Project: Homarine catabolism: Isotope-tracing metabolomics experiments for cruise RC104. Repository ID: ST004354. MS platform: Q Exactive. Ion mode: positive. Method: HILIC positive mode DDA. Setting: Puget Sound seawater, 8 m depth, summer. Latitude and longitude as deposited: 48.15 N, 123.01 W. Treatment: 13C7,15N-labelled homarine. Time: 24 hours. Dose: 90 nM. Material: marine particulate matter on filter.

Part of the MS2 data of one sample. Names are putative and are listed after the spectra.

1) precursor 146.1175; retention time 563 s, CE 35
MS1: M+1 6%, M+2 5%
146.118/100 = C7H16NO2+ precursor | 128.071/1 | 123.965/2 | 100.076/62 = C5H10NO+ (loss of C2H6O) | 87.045/3 = C4H7O2+ (loss of C3H9N) | 82.066/6 = C5H8N+ (loss of C2H8O2) | 60.082/25 = C3H10N+ (loss of C4H6O2) | 58.066/1
2) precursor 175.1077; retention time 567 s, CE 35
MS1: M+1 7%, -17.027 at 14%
175.108/42 = C7H15N2O3+ precursor | 158.081/62 = C7H12NO3+ (loss of NH3) | 130.086/25 = C6H12NO2+ (loss of CH3NO) | 130.050/100 = C5H8NO3+ (loss of C2H7N) | 129.102/52 = C6H13N2O+ (loss of CH2O2) | 112.076/2 | 102.055/4 | 85.029/4 = C4H5O2+ (loss of C3H10N2O) | 84.081/18 = C5H10N+ (loss of C2H5NO3) | 84.045/4
3) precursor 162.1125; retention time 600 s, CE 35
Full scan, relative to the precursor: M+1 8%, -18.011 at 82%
162.113/100 = C7H16NO3+ precursor | 132.102/1 = C6H14NO2+ (loss of CH2O) | 116.071/1 = C5H10NO2+ (loss of C2H6O) | 103.039/16 = C4H7O3+ (loss of C3H9N) | 102.092/4 = C5H12NO+ (loss of C2H4O2) | 85.029/4 = C4H5O2+ (loss of C3H11NO) | 73.029/1 = C3H5O2+ (loss of C4H11NO) | 60.082/16 = C3H10N+
4) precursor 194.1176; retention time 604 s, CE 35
194.118/100 = C11H16NO2+ precursor | 176.071/1 | 149.060/2 | 148.039/52 | 147.080/5 = C10H11O+ (loss of CH5NO) | 141.022/3 | 135.044/46 = C8H7O2+ (loss of C3H9N) | 123.011/19 | 107.050/3 = C7H7O+ (loss of C4H9NO) | 87.044/1 | 84.081/1 | 72.082/58 = C4H10N+ | 71.074/6 | 70.066/1 | 62.061/2 | 59.050/2 | 58.066/12 = C3H8N+
5) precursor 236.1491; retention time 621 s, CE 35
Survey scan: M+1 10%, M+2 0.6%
236.149/100 = C10H22NO5+ precursor | 144.102/6 = C7H14NO2+ (loss of C3H8O3) | 105.055/1 = C4H9O3+ | 103.039/1 = C4H7O3+ | 100.113/7 = C6H14N+ | 87.045/3 = C4H7O2+ | 85.029/1 = C4H5O2+ | 75.045/3 = C3H7O2+ | 73.029/1 = C3H5O2+ | 60.082/3 = C3H10N+ | 58.066/4 = C3H8N+ | 57.034/2 = C3H5O+ | 55.019/1 = C3H3O+
6) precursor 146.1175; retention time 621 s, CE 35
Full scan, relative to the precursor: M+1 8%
146.118/100 = C7H16NO2+ precursor | 87.045/83 = C4H7O2+ (loss of C3H9N) | 60.082/38 = C3H10N+ (loss of C4H6O2)
7) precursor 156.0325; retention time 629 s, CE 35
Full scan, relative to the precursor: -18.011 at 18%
156.033/40 = C3H10NO4S+ precursor | 138.022/100 = C3H8NO3S+ (loss of H2O) | 113.108/3 | 74.932/4 | 74.061/4 = C3H8NO+ (loss of H2O3S) | 60.045/4 = C2H6NO+ (loss of CH4O3S) | 58.066/19 = C3H8N+ (loss of H2O4S) | 56.050/29 = C3H6N+ (loss of H4O4S)
8) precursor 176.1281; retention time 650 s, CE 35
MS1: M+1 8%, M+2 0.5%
176.128/100 = C8H18NO3+ precursor | 130.086/1 = C6H12NO2+ (loss of C2H6O) | 117.055/14 = C5H9O3+ (loss of C3H9N) | 116.107/6 = C6H14NO+ (loss of C2H4O2) | 112.076/1 = C6H10NO+ (loss of C2H8O2) | 99.045/2 = C5H7O2+ (loss of C3H11NO) | 89.024/1 = C3H5O3+ (loss of C5H13N) | 87.045/1 = C4H7O2+ (loss of C4H11NO) | 75.045/1 = C3H7O2+ | 71.050/1 = C4H7O+ | 60.082/12 = C3H10N+ | 57.034/2 = C3H5O+ | 55.055/3 = C4H7+
9) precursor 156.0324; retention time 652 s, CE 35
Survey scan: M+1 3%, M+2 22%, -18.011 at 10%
156.033/45 = C3H10NO4S+ precursor | 138.022/100 = C3H8NO3S+ (loss of H2O) | 113.108/2 | 74.932/4 | 74.061/4 = C3H8NO+ (loss of H2O3S) | 60.045/5 = C2H6NO+ (loss of CH4O3S) | 58.066/20 = C3H8N+ (loss of H2O4S) | 56.050/30 = C3H6N+ (loss of H4O4S)
10) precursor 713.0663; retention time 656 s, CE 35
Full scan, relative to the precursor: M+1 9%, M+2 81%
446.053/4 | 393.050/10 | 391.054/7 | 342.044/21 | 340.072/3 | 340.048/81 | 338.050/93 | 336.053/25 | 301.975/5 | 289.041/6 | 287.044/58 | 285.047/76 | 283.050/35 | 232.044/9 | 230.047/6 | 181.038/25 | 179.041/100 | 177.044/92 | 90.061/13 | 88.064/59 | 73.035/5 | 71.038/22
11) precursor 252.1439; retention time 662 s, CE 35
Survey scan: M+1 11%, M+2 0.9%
252.144/100 = C10H22NO6+ precursor | 132.102/16 = C6H14NO2+ | 104.107/96 = C5H14NO+ | 86.097/3 | 73.029/3 | 60.082/3
12) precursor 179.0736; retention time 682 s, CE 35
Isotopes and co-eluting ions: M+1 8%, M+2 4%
179.074/16 = C7H15O3S+ precursor | 117.055/100 = C5H9O3+ (loss of C2H6S) | 99.045/14 = C5H7O2+ (loss of C2H8OS) | 89.024/6 = C3H5O3+ (loss of C4H10S) | 87.045/3 = C4H7O2+ (loss of C3H8OS) | 75.045/9 = C3H7O2+ | 71.050/6 = C4H7O+ | 71.013/5 = C3H3O2+ | 63.027/4 = C2H7S+ | 57.034/19 = C3H5O+ | 55.055/21 = C4H7+
13) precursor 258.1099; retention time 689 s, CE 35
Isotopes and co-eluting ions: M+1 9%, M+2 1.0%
258.110/38 = C8H21NO6P+ precursor | 184.074/9 = C5H15NO4P+ (loss of C3H6O2) | 125.000/16 = C2H6O4P+ | 104.107/100 = C5H14NO+ | 86.097/10 = C5H12N+ | 60.082/4 = C3H10N+
14) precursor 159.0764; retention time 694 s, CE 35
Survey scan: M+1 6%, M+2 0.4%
159.077/100 = C6H11N2O3+ precursor | 142.004/1 | 141.066/1 = C6H9N2O2+ (loss of H2O) | 117.960/1 | 117.066/3 = C4H9N2O2+ (loss of C2H2O) | 116.986/1 | 113.071/36 = C5H9N2O+ (loss of CH2O2) | 100.040/1 = C4H6NO2+ (loss of C2H5NO) | 99.056/1 = C4H7N2O+ (loss of C2H4O2) | 98.976/1 | 96.053/1 | 96.045/1 = C5H6NO+ (loss of CH5NO2) | 95.061/1 = C5H7N2+ (loss of CH2O2 + H2O) | 84.045/3 = C4H6NO+ (loss of C2H5NO2) | 83.061/6 = C4H7N2+ (loss of C2H4O3) | 72.045/3 = C3H6NO+ (loss of C3H5NO2) | 60.045/1 = C2H6NO+ (loss of C4H5NO2)
15) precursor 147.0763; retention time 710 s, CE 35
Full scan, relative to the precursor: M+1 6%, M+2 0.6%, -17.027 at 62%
147.076/9 = C5H11N2O3+ precursor | 130.050/100 = C5H8NO3+ (loss of NH3) | 123.965/8 | 102.056/4 = C4H8NO2+ (loss of CH3NO) | 101.071/7 = C4H9N2O+ (loss of CH2O2) | 84.045/97 = C4H6NO+ (loss of CH5NO2)
16) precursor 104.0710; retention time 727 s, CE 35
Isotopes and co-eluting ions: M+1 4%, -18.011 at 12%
104.071/11 = C4H10NO2+ precursor | 87.045/100 = C4H7O2+ (loss of NH3) | 86.061/29 = C4H8NO+ (loss of H2O) | 69.034/20 = C4H5O+ (loss of H2O + NH3) | 60.082/13 = C3H10N+ (loss of CO2) | 58.066/2
17) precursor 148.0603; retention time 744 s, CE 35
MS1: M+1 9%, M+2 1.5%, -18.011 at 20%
148.061/11 = C5H10NO4+ precursor | 130.050/28 = C5H8NO3+ (loss of H2O) | 102.055/31 = C4H8NO2+ (loss of CH2O2) | 84.045/100 = C4H6NO+ (loss of CH2O2 + H2O)
18) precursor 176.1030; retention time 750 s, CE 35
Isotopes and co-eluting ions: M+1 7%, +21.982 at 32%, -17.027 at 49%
176.102/6 = C6H14N3O3+ precursor | 159.076/100 = C6H11N2O3+ (loss of NH3) | 135.067/4 | 116.071/9 = C5H10NO2+ (loss of CH4N2O) | 115.087/14 = C5H11N2O+ (loss of CH3NO2) | 114.055/7 = C5H8NO2+ (loss of CH6N2O) | 113.071/53 = C5H9N2O+ (loss of CH5NO2) | 88.058/3 | 70.066/50 = C4H8N+
19) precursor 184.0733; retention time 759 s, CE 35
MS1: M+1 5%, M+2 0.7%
184.073/100 = C5H15NO4P+ precursor | 125.000/31 = C2H6O4P+ (loss of C3H9N) | 104.108/1 | 98.985/2 | 86.097/43 = C5H12N+ (loss of H3PO4) | 71.074/2 | 60.082/10 = C3H10N+
20) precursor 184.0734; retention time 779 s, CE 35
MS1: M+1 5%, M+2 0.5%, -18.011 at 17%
184.073/100 = C5H15NO4P+ precursor | 125.000/27 = C2H6O4P+ (loss of C3H9N) | 104.107/1 | 98.985/2 = H4O4P+ (loss of C5H11N) | 86.097/43 = C5H12N+ (loss of H3PO4) | 71.074/2 | 60.082/8 = C3H10N+
21) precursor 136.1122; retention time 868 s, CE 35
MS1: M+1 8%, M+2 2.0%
136.112/100 = C9H14N+ precursor | 121.089/2 = C8H11N+• | 67.055/1 = C5H7+ (loss of C4H7N)
22) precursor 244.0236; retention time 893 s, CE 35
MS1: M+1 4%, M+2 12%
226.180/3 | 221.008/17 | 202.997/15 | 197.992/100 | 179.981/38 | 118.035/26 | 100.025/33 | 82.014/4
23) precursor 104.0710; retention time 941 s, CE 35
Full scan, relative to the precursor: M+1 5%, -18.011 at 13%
104.071/100 = C4H10NO2+ precursor | 86.061/74 = C4H8NO+ (loss of H2O) | 82.004/8 | 72.045/12 = C3H6NO+ (loss of CH4O) | 62.930/18 | 60.082/9 = C3H10N+ (loss of CO2) | 58.066/67 = C3H8N+ (loss of CH2O2) | 57.034/18 = C3H5O+ (loss of CH5NO)
24) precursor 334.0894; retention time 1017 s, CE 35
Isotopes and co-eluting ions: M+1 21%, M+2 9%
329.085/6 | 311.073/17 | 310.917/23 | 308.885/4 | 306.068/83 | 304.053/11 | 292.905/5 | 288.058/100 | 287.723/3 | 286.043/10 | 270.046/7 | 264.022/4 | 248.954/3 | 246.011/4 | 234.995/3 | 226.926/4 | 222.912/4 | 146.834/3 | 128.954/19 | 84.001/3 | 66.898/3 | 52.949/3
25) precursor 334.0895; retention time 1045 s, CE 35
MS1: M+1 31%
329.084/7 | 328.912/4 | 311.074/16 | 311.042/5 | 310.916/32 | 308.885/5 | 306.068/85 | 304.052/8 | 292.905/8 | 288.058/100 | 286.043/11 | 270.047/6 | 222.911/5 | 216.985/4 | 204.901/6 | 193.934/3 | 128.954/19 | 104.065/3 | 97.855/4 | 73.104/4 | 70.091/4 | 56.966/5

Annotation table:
1 (146.1175): Composition C7H16NO2+; not identified further.
Chance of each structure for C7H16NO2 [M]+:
- Acetylcholine, CC(=O)OCC[N+](C)(C)C: 0.39
- Deoxycarnitine, C[N+](C)(C)CCCC(=O)O: 0.13
- other: 0.48
2 (175.1077): Ion C7H15N2O3+, likely [M+H]+ of C7H14N2O3; structure open.
Chance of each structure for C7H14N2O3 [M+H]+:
- 5-amino-2-(dimethylamino)-5-oxopentanoic acid, CN(C)C(CCC(N)=O)C(=O)O: 0.07
- Glutamine, N-ethyl-, CCNC(CCC(N)=O)C(=O)O: 0.04
- Theanine, CCNC(=O)CCC(N)C(=O)O: 0.03
- other: 0.86
3 (162.1125): Composition C7H16NO3+; not identified further.
4 (194.1176): Composition C11H16NO2+; not identified further.
5 (236.1491): Composition C10H22NO5+; not identified further.
Chance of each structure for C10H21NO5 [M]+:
- C[N+](C)(C)C(CCOCC(O)CO)C(=O)[O-]: 0.30
- other: 0.70
6 (146.1175): Composition C7H16NO2+; not identified further.
Chance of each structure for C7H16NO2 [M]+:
- Deoxycarnitine, C[N+](C)(C)CCCC(=O)O: 0.41
- Acetylcholine, CC(=O)OCC[N+](C)(C)C: 0.32
- other: 0.27
7 (156.0325): Level 2: Cysteinolic acid | C3H9NO4S | [M+H]+ | NC(CO)CS(=O)(=O)O
8 (176.1281): Composition C8H18NO3+; not identified further.
Chance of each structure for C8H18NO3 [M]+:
- (4-carboxy-3-hydroxybutyl)-trimethylazanium, C[N+](C)(C)CCC(O)CC(=O)O: 0.30
- other: 0.70
9 (156.0324): [M+H]+, C3H9NO4S, NC(CO)CS(=O)(=O)O, Cysteinolic acid [level 2]
10 (713.0663): No annotation.
11 (252.1439): Best ion formula, uncertain: C10H22NO6+.
12 (179.0736): C7H14O3S, [M+H]+, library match (level 2). SMILES C[S+](C)CCC(O)CC(=O)[O-]
13 (258.1099): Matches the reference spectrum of Glycero-3-phosphocholine. Formula C8H21NO6P, ion [M]+, structure O=P(O)(OCC[N+](C)(C)C)OCC(O)CO.
14 (159.0764): 5-hydroxyectoine, C6H10N2O3, [M+H]+, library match (level 2). SMILES CC1=NC(C(=O)O)C(O)CN1
15 (147.0763): Level 2: Glutamine | C5H10N2O3 | [M+H]+ | NC(=O)CCC(N)C(=O)O
16 (104.0710): Level 2: gamma-Aminobutyric acid | C4H9NO2 | [M+H]+ | NCCCC(=O)O Ambiguous: 3-aminoisobutanoic acid (CC(CN)C(=O)O) fits too.
17 (148.0603): Neutral formula C5H9NO4 ([M+H]+); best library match glutamic acid, SMILES NC(CCC(=O)O)C(=O)O.
18 (176.1030): Putatively Citrulline (C6H13N3O3, [M+H]+): NC(=O)NCCCC(N)C(=O)O
19 (184.0733): Composition C5H15NO4P+; not identified further.
20 (184.0734): Composition C5H15NO4P+; not identified further.
21 (136.1122): Composition C9H14N+; not identified further.
22 (244.0236): Unassigned.
23 (104.0710): Ion C4H10NO2+, likely [M+H]+ of C4H9NO2; structure open.
Chance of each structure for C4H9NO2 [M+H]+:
- 3-aminoisobutanoic acid, CC(CN)C(=O)O: 0.46
- other: 0.54
24 (334.0894): No confident match or formula.
25 (334.0895): Not annotated.
